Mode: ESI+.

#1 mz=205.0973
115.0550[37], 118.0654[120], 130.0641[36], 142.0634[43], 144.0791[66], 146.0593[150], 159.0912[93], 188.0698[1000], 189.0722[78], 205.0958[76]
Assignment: The precursor loses H3N (ammonia) to 188.0698, CH2O2 (formic acid (or H2O + CO)) to 159.0912. Diagnostic: 159.0912 tryptophan immonium. [M+H]+, C11H12N2O2, NC(Cc1c[nH]c2ccccc12)C(=O)O, Tryptophan [level 2] Could also be O=C(O)CNCc1c[nH]c2ccccc12. Class: Organoheterocyclic compounds / Indoles and derivatives. Eluted at 0.9 min.

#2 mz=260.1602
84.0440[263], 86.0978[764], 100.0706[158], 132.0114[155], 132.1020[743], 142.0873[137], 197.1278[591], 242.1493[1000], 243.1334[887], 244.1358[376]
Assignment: Composition C11H22N3O4+; not identified further. Class: Carboxylic acids and derivatives. Eluted at 0.6 min.
Ranked candidates: 13% Pyroglutamylleucine, CC(C)CC(NC(=O)C1CCC(=O)N1)C(=O)O as [M+NH4]+; 4% CC(C)CC(NC(=O)CCC(N)C(N)=O)C(=O)O as [M+H]+ (in silico); 83% something else

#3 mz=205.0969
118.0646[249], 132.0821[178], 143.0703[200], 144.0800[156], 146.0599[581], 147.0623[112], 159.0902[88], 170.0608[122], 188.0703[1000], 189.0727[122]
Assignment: Putatively Tryptophan (C11H12N2O2, [M+H]+): NC(Cc1c[nH]c2ccccc12)C(=O)O. (Organoheterocyclic compounds > Indoles and derivatives). Eluted at 0.9 min.

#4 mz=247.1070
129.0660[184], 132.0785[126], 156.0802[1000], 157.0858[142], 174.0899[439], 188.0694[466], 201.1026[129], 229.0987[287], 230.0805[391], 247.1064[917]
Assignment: C13H15N2O3+; most likely C13H14N2O3 as [M+H]+. No structure assigned. Eluted at 1.4 min.
Ranked candidates for C13H14N2O3 [M+H]+: 43% O=C(O)C1Cc2c([nH]c3ccccc23)C(CO)N1; 4% 2-amino-5-(1H-indol-3-yl)-4-oxopentanoic acid, NC(CC(=O)Cc1c[nH]c2ccccc12)C(=O)O; 53% something else

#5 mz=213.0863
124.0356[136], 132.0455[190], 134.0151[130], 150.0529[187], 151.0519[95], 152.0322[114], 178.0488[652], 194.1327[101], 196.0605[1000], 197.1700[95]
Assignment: Fragment formulas: 196.0605 C9H10NO4+, 178.0488 C9H8NO3+. Composition C9H13N2O4+; not identified further. Eluted at 0.9 min.

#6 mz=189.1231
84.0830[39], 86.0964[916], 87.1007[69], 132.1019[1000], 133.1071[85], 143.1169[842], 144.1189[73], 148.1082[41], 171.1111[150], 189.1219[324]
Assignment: [M+H]+, C8H16N2O3, CC(C)CC(NC(=O)CN)C(=O)O, Gly-Leu [level 2] Isomers are not excluded. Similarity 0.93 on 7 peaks. Eluted at 0.6 min.

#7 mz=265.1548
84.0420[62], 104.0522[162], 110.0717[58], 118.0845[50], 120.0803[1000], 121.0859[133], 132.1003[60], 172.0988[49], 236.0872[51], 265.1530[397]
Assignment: C14H21N2O3+; most likely C14H20N2O3 as [M+H]+. No structure assigned. Class: Carboxylic acids and derivatives. Eluted at 1.5 min.
Ranked candidates for C14H20N2O3 [M+H]+: 14% Phenylalanylvaline, CC(C)C(NC(=O)C(N)Cc1ccccc1)C(=O)O; 86% something else

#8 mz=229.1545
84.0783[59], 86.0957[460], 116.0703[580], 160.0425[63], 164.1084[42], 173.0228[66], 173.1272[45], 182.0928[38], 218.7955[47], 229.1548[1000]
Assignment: C11H21N2O3+; most likely C11H20N2O3 as [M+H]+. No structure assigned. Class: Carboxylic acids and derivatives. Eluted at 1.0 min.
Ranked candidates for C11H20N2O3 [M+H]+: 14% H-Ile-Pro-OH, CCC(C)C(N)C(=O)N1CCCC1C(=O)O; 6% Leucylproline, CC(C)CC(N)C(=O)N1CCCC1C(=O)O; 80% something else

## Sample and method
Organism or sample type: Homo sapiens
Instrument: maXis
Study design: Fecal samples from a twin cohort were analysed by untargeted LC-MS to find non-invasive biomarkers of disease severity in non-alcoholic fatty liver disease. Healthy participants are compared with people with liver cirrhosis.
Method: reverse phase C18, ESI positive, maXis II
Clinical group: healthy
Extract: methanol-water (1:1)
Material: feces
Dataset: twin study
Accession: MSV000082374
